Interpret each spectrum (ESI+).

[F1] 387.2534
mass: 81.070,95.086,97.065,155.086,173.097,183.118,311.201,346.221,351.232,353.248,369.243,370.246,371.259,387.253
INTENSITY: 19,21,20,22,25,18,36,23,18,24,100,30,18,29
The ion is C24H35O4+. Class: Steroids and steroid derivatives. Retention time: 4.4 min.
Peak assignments: 81.070 C6H9+; 95.086 C7H11+; 97.065 C6H9O+; 155.086 C12H11+; 173.097 C12H13O+; 183.118 C14H15+; 311.201 C21H27O2+ (loss of C3H8O2); 351.232 C24H31O2+ (loss of 2 H2O); 369.243 C24H33O3+ (loss of H2O); 387.253 C24H35O4+ precursor

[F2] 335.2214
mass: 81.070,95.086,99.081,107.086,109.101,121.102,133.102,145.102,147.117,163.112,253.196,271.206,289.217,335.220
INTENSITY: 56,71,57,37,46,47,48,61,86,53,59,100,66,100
No annotation. Retention time: 4.5 min.

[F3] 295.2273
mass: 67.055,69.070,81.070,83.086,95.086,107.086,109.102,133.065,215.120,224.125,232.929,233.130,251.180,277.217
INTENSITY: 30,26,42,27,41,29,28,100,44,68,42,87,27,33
The ion is C18H31O3+. Retention time: 4.5 min.
Peak assignments: 67.055 C5H7+; 69.070 C5H9+; 81.070 C6H9+; 83.086 C6H11+; 95.086 C7H11+; 107.086 C8H11+ (loss of C10H20O3); 109.102 C8H13+ (loss of C10H18O3); 133.065 C9H9O+ (loss of C9H22O2); 277.217 C18H29O2+ (loss of H2O)

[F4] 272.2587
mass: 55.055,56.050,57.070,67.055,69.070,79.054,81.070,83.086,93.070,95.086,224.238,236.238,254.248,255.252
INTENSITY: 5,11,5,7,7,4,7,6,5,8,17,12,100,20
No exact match. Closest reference: SPB 17:1;O2 ([M+H]+ 286.2741), shifted by -14.0157 (-CH2). 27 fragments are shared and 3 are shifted. So [M+H]+ of C16H33NO2. Probably one CH2 fewer (demethylated form or lower homolog); the site is not known. Treat the relationship as a lead only. Retention time: 4.6 min.
Peak assignments: 55.055 C4H7+; 56.050 C3H6N+; 57.070 C4H9+; 67.055 C5H7+; 69.070 C5H9+; 79.054 C6H7+ (loss of C10H27NO2); 81.070 C6H9+ (loss of C10H25NO2); 83.086 C6H11+ (loss of C10H23NO2); 93.070 C7H9+ (loss of C9H25NO2); 95.086 C7H11+ (loss of C9H23NO2); 224.238 C15H30N+ (loss of CH4O2); 236.238 C16H30N+ (loss of 2 H2O); 254.248 C16H32NO+ (loss of H2O)

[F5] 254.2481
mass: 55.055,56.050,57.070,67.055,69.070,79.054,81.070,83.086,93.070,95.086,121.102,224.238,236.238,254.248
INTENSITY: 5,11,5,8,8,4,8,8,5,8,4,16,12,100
The ion is C16H32NO+. Retention time: 4.6 min.
Peak assignments: 55.055 C4H7+ (loss of C12H25NO); 56.050 C3H6N+ (loss of C13H26O); 57.070 C4H9+ (loss of C12H23NO); 67.055 C5H7+ (loss of C11H25NO); 69.070 C5H9+ (loss of C11H23NO); 79.054 C6H7+ (loss of C10H25NO); 81.070 C6H9+ (loss of C10H23NO); 83.086 C6H11+ (loss of C10H21NO); 93.070 C7H9+ (loss of C9H23NO); 95.086 C7H11+ (loss of C9H21NO); 121.102 C9H13+ (loss of C7H19NO); 224.238 C15H30N+ (loss of CH2O); 236.238 C16H30N+ (loss of H2O); 254.248 C16H32NO+ precursor

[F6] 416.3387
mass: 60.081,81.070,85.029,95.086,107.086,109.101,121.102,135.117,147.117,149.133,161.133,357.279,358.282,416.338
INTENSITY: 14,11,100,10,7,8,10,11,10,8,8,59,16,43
acylcarnitine; CAR 16:0;O; C23H45NO5; [M+H]+. Only the carbons, unsaturation and extra oxygens of the chain are known. Retention time: 4.6 min.
Peak assignments: 60.081 C3H10N+; 81.070 C6H9+; 85.029 C4H5O2+; 95.086 C7H11+; 107.086 C8H11+; 109.101 C8H13+; 121.102 C9H13+; 135.117 C10H15+; 147.117 C11H15+; 149.133 C11H17+; 161.133 C12H17+; 416.338 C23H46NO5+ precursor

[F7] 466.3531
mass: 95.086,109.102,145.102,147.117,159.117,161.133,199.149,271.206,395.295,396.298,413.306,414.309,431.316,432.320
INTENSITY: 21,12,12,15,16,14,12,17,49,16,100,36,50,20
C27H48NO5+; most likely C27H44O5 as [M+NH4]+. No structure assigned. Class: Steroids and steroid derivatives. Retention time: 4.6 min.
Ranked candidates for C27H44O5 [M+NH4]+: CC(=CCCC(C)C1CCC2C3C(O)CC4CC(O)CCC4(C)C3CC(O)C12C)C(=O)O: 12%; CC(CCC(O)C(C)C(=O)O)C1CCC2C3C(O)C=C4CC(O)CCC4(C)C3CCC12C: 7%; other: 81%
Peak assignments: 95.086 C7H11+; 109.102 C8H13+; 145.102 C11H13+; 147.117 C11H15+; 159.117 C12H15+; 161.133 C12H17+; 199.149 C15H19+; 395.295 C27H39O2+ (loss of H9NO3); 413.306 C27H41O3+ (loss of 2 H2O + NH3); 431.316 C27H43O4+ (loss of H2O + NH3)

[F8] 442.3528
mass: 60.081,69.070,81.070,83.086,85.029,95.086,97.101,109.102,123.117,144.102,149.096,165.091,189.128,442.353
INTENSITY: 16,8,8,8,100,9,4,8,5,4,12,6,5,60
[M+H]+ of CAR 18:1;O, C25H47NO5 (rule-based lipid annotation). The places of the oxygens and of any double bond are not determined. Retention time: 4.6 min.
Peak assignments: 60.081 C3H10N+; 69.070 C5H9+; 81.070 C6H9+; 83.086 C6H11+; 85.029 C4H5O2+; 95.086 C7H11+; 97.101 C7H13+; 109.102 C8H13+; 123.117 C9H15+; 144.102 C7H14NO2+; 149.096 C10H13O+; 165.091 C10H13O2+; 189.128 C13H17O+; 442.353 C25H48NO5+ precursor

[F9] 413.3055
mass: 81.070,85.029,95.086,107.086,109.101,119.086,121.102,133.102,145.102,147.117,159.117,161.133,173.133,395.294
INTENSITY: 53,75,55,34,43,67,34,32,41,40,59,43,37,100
The ion is C27H41O3+. Class: Steroids and steroid derivatives. Retention time: 4.6 min.
Peak assignments: 81.070 C6H9+; 85.029 C4H5O2+; 95.086 C7H11+; 107.086 C8H11+; 109.101 C8H13+; 119.086 C9H11+; 121.102 C9H13+; 133.102 C10H13+; 145.102 C11H13+; 147.117 C11H15+; 159.117 C12H15+; 161.133 C12H17+; 173.133 C13H17+; 395.294 C27H39O2+ (loss of H2O)

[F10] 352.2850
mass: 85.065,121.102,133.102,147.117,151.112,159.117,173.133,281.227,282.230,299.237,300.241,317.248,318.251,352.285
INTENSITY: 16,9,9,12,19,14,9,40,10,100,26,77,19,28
C21H38NO3+; most likely C21H34O3 as [M+NH4]+. No structure assigned. Class: Steroids and steroid derivatives. Retention time: 4.6 min.
Ranked candidates for C21H34O3 [M+NH4]+: 5alpha-pregnan-3alpha,11beta-diol-20-one, CC(=O)C1CCC2C3CCC4CC(O)CCC4(C)C3C(O)CC12C: 14%; CC(=O)C1CCC2C3CC(O)C4CC(O)CCC4(C)C3CCC12C: 10%; 3alpha,12alpha-Dihydroxy-5beta-pregnan-20-one, CC(=O)C1CCC2C3CCC4CC(O)CCC4(C)C3CC(O)C12C: 4%; CC(=O)C1(O)CCC2C3CCC4CC(O)CCC4(C)C3CCC21C: 4%; other: 68%
Peak assignments: 85.065 C5H9O+; 121.102 C9H13+; 133.102 C10H13+; 147.117 C11H15+; 151.112 C10H15O+; 159.117 C12H15+ (loss of C9H23NO3); 173.133 C13H17+ (loss of C8H21NO3); 281.227 C21H29+ (loss of H9NO3); 299.237 C21H31O+ (loss of 2 H2O + NH3); 317.248 C21H33O2+ (loss of H2O + NH3); 352.285 C21H38NO3+ precursor

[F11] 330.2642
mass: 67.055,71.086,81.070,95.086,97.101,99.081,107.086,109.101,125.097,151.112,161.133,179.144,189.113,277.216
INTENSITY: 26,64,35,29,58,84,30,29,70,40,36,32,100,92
The ion is C18H36NO4+. Class: Fatty Acyls. Retention time: 4.6 min.
Peak assignments: 67.055 C5H7+; 71.086 C5H11+; 81.070 C6H9+; 95.086 C7H11+; 97.101 C7H13+; 99.081 C6H11O+; 107.086 C8H11+; 109.101 C8H13+; 125.097 C8H13O+; 151.112 C10H15O+ (loss of C8H21NO3); 161.133 C12H17+ (loss of C6H19NO4); 179.144 C12H19O+ (loss of C6H17NO3); 189.113 C9H17O4+ (loss of C9H19N); 277.216 C18H29O2+ (loss of 2 H2O + NH3)

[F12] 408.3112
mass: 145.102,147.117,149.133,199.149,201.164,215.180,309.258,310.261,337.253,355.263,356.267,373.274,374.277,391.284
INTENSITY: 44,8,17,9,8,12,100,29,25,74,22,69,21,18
Tentative: 12-Ketolithocholic acid (C24H38O4, [M+NH4]+), CC(CCC(=O)O)C1CCC2C3CCC4CC(O)CCC4(C)C3CC(=O)C12C, or a close isomer. Class: Lipids and lipid-like molecules / Steroids and steroid derivatives. Retention time: 4.7 min.
Peak assignments: 145.102 C11H13+; 147.117 C11H15+; 149.133 C11H17+; 199.149 C15H19+; 201.164 C15H21+; 215.180 C16H23+ (loss of C8H19NO4); 309.258 C23H33+ (loss of CH9NO4); 337.253 C24H33O+ (loss of H9NO3); 355.263 C24H35O2+ (loss of 2 H2O + NH3); 373.274 C24H37O3+ (loss of H2O + NH3); 391.284 C24H39O4+ (loss of NH3)

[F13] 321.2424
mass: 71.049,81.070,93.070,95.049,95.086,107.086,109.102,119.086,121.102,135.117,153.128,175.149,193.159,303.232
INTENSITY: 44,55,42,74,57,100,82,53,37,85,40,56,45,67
C20H33O3+; most likely C20H32O3 as [M+H]+. No structure assigned. Retention time: 4.7 min.
Peak assignments: 71.049 C4H7O+; 81.070 C6H9+; 93.070 C7H9+; 95.049 C6H7O+; 95.086 C7H11+; 107.086 C8H11+; 109.102 C8H13+; 119.086 C9H11+; 121.102 C9H13+; 135.117 C10H15+ (loss of C10H18O3); 153.128 C10H17O+ (loss of C10H16O2); 175.149 C13H19+ (loss of C7H14O3); 193.159 C13H21O+ (loss of C7H12O2); 303.232 C20H31O2+ (loss of H2O)

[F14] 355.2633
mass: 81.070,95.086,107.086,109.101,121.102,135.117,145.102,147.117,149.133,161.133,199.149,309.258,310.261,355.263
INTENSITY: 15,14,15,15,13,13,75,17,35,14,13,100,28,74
The ion is C24H35O2+. Class: Steroids and steroid derivatives. May be an in-source fragment. Retention time: 4.7 min.
Peak assignments: 81.070 C6H9+; 95.086 C7H11+; 107.086 C8H11+; 109.101 C8H13+; 121.102 C9H13+; 135.117 C10H15+; 145.102 C11H13+; 147.117 C11H15+; 149.133 C11H17+; 161.133 C12H17+ (loss of C12H18O2); 199.149 C15H19+ (loss of C9H16O2); 309.258 C23H33+ (loss of CH2O2); 355.263 C24H35O2+ precursor

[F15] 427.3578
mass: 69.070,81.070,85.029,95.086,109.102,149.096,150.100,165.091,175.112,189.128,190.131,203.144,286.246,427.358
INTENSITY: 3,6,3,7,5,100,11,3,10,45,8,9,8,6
The ion is C29H47O2+. Class: Prenol lipids. Retention time: 4.8 min.
Peak assignments: 81.070 C6H9+; 95.086 C7H11+; 109.102 C8H13+; 149.096 C10H13O+; 175.112 C12H15O+; 189.128 C13H17O+; 203.144 C14H19O+; 427.358 C29H47O2+ precursor

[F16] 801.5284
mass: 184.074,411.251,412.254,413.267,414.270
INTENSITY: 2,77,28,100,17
Not annotated. Retention time: 4.8 min.

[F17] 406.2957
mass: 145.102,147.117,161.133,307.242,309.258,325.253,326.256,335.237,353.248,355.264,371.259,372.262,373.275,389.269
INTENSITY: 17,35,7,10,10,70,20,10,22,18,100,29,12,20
The ion is C24H40NO4+. Class: Steroids and steroid derivatives. Retention time: 4.8 min.
Peak assignments: 145.102 C11H13+; 147.117 C11H15+; 161.133 C12H17+; 307.242 C23H31+ (loss of CH9NO4); 309.258 C23H33+ (loss of CH7NO4); 325.253 C23H33O+ (loss of CH7NO3); 335.237 C24H31O+ (loss of H9NO3); 353.248 C24H33O2+ (loss of 2 H2O + NH3); 371.259 C24H35O3+ (loss of H2O + NH3); 389.269 C24H37O4+ (loss of NH3)

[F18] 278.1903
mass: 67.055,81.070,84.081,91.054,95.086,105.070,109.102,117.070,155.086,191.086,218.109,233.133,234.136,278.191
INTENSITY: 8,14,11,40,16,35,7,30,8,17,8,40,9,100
The ion is C20H24N+. Class: Dibenzocycloheptenes. Retention time: 4.8 min.
Peak assignments: 67.055 C5H7+; 81.070 C6H9+ (loss of C14H15N); 84.081 C5H10N+ (loss of C15H14); 91.054 C7H7+ (loss of C13H17N); 95.086 C7H11+ (loss of C13H13N); 105.070 C8H9+ (loss of C12H15N); 109.102 C8H13+ (loss of C12H11N); 117.070 C9H9+ (loss of C11H15N); 155.086 C12H11+ (loss of C8H13N); 191.086 C15H11+ (loss of C5H13N); 218.109 C17H14+•; 233.133 C18H17+ (loss of C2H7N); 278.191 C20H24N+ precursor

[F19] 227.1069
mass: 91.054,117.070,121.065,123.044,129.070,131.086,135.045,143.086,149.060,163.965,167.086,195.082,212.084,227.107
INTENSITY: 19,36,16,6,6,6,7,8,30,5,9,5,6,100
The ion is C15H15O2+. Class: Stilbenes. Retention time: 4.8 min.
Peak assignments: 91.054 C7H7+ (loss of C8H8O2); 117.070 C9H9+ (loss of C6H6O2); 121.065 C8H9O+ (loss of C7H6O); 123.044 C7H7O2+ (loss of C8H8); 129.070 C10H9+ (loss of C5H6O2); 131.086 C10H11+ (loss of C5H4O2); 135.045 C8H7O2+ (loss of C7H8); 143.086 C11H11+ (loss of C4H4O2); 149.060 C9H9O2+ (loss of C6H6); 167.086 C13H11+ (loss of C2H4O2); 195.082 C14H11O+ (loss of CH4O); 212.084 C14H12O2+•; 227.107 C15H15O2+ precursor

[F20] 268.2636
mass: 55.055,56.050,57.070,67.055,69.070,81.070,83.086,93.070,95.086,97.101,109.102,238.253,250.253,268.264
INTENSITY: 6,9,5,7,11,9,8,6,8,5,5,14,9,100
The ion is C17H34NO+. Retention time: 4.8 min.
Peak assignments: 55.055 C4H7+; 56.050 C3H6N+; 57.070 C4H9+; 67.055 C5H7+; 69.070 C5H9+ (loss of C12H25NO); 81.070 C6H9+ (loss of C11H25NO); 83.086 C6H11+ (loss of C11H23NO); 93.070 C7H9+ (loss of C10H25NO); 95.086 C7H11+ (loss of C10H23NO); 97.101 C7H13+ (loss of C10H21NO); 109.102 C8H13+ (loss of C9H21NO); 238.253 C16H32N+ (loss of CH2O); 250.253 C17H32N+ (loss of H2O); 268.264 C17H34NO+ precursor

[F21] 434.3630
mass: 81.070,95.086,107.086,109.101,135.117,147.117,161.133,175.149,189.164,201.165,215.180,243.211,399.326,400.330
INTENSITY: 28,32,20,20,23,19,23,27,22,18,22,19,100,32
The ion is C27H48NO3+. Class: Steroids and steroid derivatives. Retention time: 4.9 min.
Ranked candidates for C27H44O3 [M+NH4]+: 3-hydroxy-5-cholestenoic acid, CC(CCCC(C)C1CCC2C3CC=C4CC(O)CCC4(C)C3CCC12C)C(=O)O: 30%; other: 70%
Peak assignments: 81.070 C6H9+; 95.086 C7H11+; 107.086 C8H11+; 109.101 C8H13+; 135.117 C10H15+; 147.117 C11H15+; 161.133 C12H17+; 175.149 C13H19+; 189.164 C14H21+; 201.165 C15H21+; 215.180 C16H23+; 243.211 C18H27+ (loss of C9H21NO3); 399.326 C27H43O2+ (loss of H2O + NH3)

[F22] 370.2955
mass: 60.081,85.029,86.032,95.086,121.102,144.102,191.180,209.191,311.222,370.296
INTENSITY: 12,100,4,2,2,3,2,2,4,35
acylcarnitine; CAR 14:1; C21H39NO4; [M+H]+. Retention time: 4.9 min.
Peak assignments: 60.081 C3H10N+; 85.029 C4H5O2+; 311.222 C18H31O4+ (loss of C3H9N); 370.296 C21H40NO4+ precursor

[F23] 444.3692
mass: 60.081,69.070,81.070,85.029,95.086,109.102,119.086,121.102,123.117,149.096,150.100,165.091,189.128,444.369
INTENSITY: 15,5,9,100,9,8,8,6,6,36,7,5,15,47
Lipid: CAR 18:0;O (C25H49NO5, [M+H]+). The places of the oxygens and of any double bond are not determined. Retention time: 4.9 min.
Peak assignments: 60.081 C3H10N+; 69.070 C5H9+; 81.070 C6H9+; 85.029 C4H5O2+; 95.086 C7H11+; 109.102 C8H13+; 119.086 C9H11+; 121.102 C9H13+; 123.117 C9H15+; 149.096 C10H13O+; 165.091 C10H13O2+; 189.128 C13H17O+; 444.369 C25H50NO5+ precursor

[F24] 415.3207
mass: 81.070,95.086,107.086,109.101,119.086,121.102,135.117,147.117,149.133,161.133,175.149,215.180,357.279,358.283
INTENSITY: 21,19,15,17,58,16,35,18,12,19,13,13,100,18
The ion is C27H43O3+. Class: Steroids and steroid derivatives. Retention time: 4.9 min.
Peak assignments: 81.070 C6H9+; 95.086 C7H11+; 107.086 C8H11+; 109.101 C8H13+; 119.086 C9H11+; 121.102 C9H13+; 135.117 C10H15+; 147.117 C11H15+; 149.133 C11H17+; 161.133 C12H17+; 175.149 C13H19+; 215.180 C16H23+; 357.279 C24H37O2+ (loss of C3H6O)

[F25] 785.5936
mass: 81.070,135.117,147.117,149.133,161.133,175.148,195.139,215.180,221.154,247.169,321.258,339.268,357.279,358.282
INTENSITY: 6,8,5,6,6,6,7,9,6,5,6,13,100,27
The ion is C48H81O8+. Class: Steroids and steroid derivatives. Retention time: 4.9 min.
Ranked candidates for C24H40O4 [2M+H]+: Deoxycholic acid, CC(CCC(=O)O)C1CCC2C3CCC4CC(O)CCC4(C)C3CC(O)C12C: 30%; ChenoDeoxyCholic acid, CC(CCC(=O)O)C1CCC2C3C(O)CC4CC(O)CCC4(C)C3CCC12C: 13%; Hyodeoxycholic acid, CC(CCC(=O)O)C1CCC2C3CC(O)C4CC(O)CCC4(C)C3CCC12C: 5%; CC(CCC(=O)O)C1CCC2C3CCC4CC(O)CCC4(C)C3C(O)CC12C: 4%; 1beta,3alpha-Dihydroxy-5beta-cholan-24-oic Acid, CC(CCC(=O)O)C1CCC2C3CCC4CC(O)CC(O)C4(C)C3CCC12C: 3%; other: 45%
Peak assignments: 81.070 C6H9+; 135.117 C10H15+; 147.117 C11H15+; 149.133 C11H17+; 161.133 C12H17+; 175.148 C13H19+; 195.139 C12H19O2+; 215.180 C16H23+; 221.154 C14H21O2+; 247.169 C16H23O2+; 321.258 C24H33+; 339.268 C24H35O+; 357.279 C24H37O2+

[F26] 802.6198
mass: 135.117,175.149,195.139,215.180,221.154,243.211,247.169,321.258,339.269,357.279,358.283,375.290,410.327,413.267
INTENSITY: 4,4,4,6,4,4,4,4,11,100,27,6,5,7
The ion is C48H84NO8+. Another ion of the same compound would help confirm this. Retention time: 4.9 min.
Peak assignments: 135.117 C10H15+; 195.139 C12H19O2+; 215.180 C16H23+; 221.154 C14H21O2+; 339.269 C24H35O+; 357.279 C24H37O2+; 375.290 C24H39O3+; 410.327 C24H44NO4+

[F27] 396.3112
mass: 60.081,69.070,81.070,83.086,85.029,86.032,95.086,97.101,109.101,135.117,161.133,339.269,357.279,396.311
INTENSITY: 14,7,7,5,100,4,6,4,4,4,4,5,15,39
The ion is C23H42NO4+. Class: Fatty Acyls. Retention time: 5.0 min.
Peak assignments: 60.081 C3H10N+; 69.070 C5H9+; 81.070 C6H9+; 83.086 C6H11+; 85.029 C4H5O2+; 95.086 C7H11+; 109.101 C8H13+; 135.117 C10H15+; 396.311 C23H42NO4+ precursor

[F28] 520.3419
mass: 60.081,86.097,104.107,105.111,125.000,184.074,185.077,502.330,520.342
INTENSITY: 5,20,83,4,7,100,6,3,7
Level 3: LPC 18:2 | C26H50NO7P | [M+H]+. Retention time: 5.0 min.
Peak assignments: 60.081 C3H10N+; 86.097 C5H12N+; 104.107 C5H14NO+; 125.000 C2H6O4P+; 184.074 C5H15NO4P+; 520.342 C26H51NO7P+ precursor

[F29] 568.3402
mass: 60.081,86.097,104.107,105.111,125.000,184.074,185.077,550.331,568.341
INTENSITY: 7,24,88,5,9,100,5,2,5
Level 3: LPC 22:6 | C30H50NO7P | [M+H]+. Double-bond position and branching are not determined. Retention time: 5.0 min.
Peak assignments: 60.081 C3H10N+; 86.097 C5H12N+; 104.107 C5H14NO+; 125.000 C2H6O4P+; 184.074 C5H15NO4P+; 568.341 C30H51NO7P+ precursor

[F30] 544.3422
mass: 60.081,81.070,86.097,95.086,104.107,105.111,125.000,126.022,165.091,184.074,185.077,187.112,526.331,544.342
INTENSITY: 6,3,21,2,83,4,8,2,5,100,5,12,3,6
[M+H]+ of LPC 20:4, C28H50NO7P (rule-based lipid annotation). Retention time: 5.0 min.
Peak assignments: 60.081 C3H10N+; 86.097 C5H12N+; 104.107 C5H14NO+; 125.000 C2H6O4P+; 165.091 C10H13O2+; 184.074 C5H15NO4P+; 187.112 C13H15O+; 544.342 C28H51NO7P+ precursor

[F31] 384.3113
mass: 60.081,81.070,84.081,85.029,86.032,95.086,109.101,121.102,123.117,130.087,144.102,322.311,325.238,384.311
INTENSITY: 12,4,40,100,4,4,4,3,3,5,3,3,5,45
Lipid: CAR 15:1 (C22H41NO4, [M+H]+). Retention time: 5.1 min.
Peak assignments: 60.081 C3H10N+; 81.070 C6H9+; 84.081 C5H10N+; 85.029 C4H5O2+; 109.101 C8H13+; 130.087 C6H12NO2+; 325.238 C19H33O4+ (loss of C3H9N); 384.311 C22H42NO4+ precursor

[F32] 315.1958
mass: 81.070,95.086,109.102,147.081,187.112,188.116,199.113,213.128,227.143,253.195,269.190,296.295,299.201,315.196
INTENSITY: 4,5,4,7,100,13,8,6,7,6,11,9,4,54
Formula C20H26O3, ion [M+H]+. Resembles 1,4a-dimethyl-9-oxo-7-propan-2-yl-3,4,10,10a-tetrahydro-2H-phenanthrene-1-carboxylic acid (CC(C)c1ccc2c(c1)C(=O)CC1C(C)(C(=O)O)CCCC21C) but not peak for peak; possibly an isomer. Belongs to Lipids and lipid-like molecules > Prenol lipids. Retention time: 5.1 min.
Peak assignments: 147.081 C10H11O+ (loss of C10H16O2); 187.112 C13H15O+ (loss of C7H12O2); 199.113 C14H15O+ (loss of C6H12O2); 213.128 C15H17O+ (loss of C5H10O2); 227.143 C16H19O+ (loss of C4H8O2); 253.195 C19H25+ (loss of CH2O3); 269.190 C19H25O+ (loss of CH2O2); 315.196 C20H27O3+ precursor

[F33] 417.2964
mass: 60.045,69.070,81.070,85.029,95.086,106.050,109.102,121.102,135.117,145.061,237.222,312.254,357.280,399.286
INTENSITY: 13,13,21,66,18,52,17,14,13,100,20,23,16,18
C21H41N2O6+; most likely C21H40N2O6 as [M+H]+. No structure assigned. Class: Carboxylic acids and derivatives. Retention time: 5.1 min.
Ranked candidates for C21H40N2O6 [M+H]+: CCCCCCCCCCCCCC(O)CC(=O)NCC(=O)NC(CO)C(=O)O (in silico): 8%; CC(C)CCCCCCCCCCC(O)CC(=O)NCC(=O)NC(CO)C(=O)O (in silico): 5%; other: 87%
Peak assignments: 60.045 C2H6NO+; 69.070 C5H9+; 81.070 C6H9+; 85.029 C4H5O2+; 95.086 C7H11+; 106.050 C3H8NO3+; 109.102 C8H13+; 121.102 C9H13+; 135.117 C10H15+; 145.061 C5H9N2O3+; 237.222 C16H29O+ (loss of C5H12N2O5); 312.254 C18H34NO3+ (loss of C3H7NO3); 399.286 C21H39N2O5+ (loss of H2O)

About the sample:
Source: Mus musculus
MS platform: Q Exactive
Study design: Fecal samples from additional Ldlr-/- mice were collected over time to study how diet and intermittent hypoxia and hypercapnia affect the gut metabolome, especially microbial conjugated bile acids. The design is longitudinal with repeated fecal sampling per mouse.
This injection: material: feces
Title: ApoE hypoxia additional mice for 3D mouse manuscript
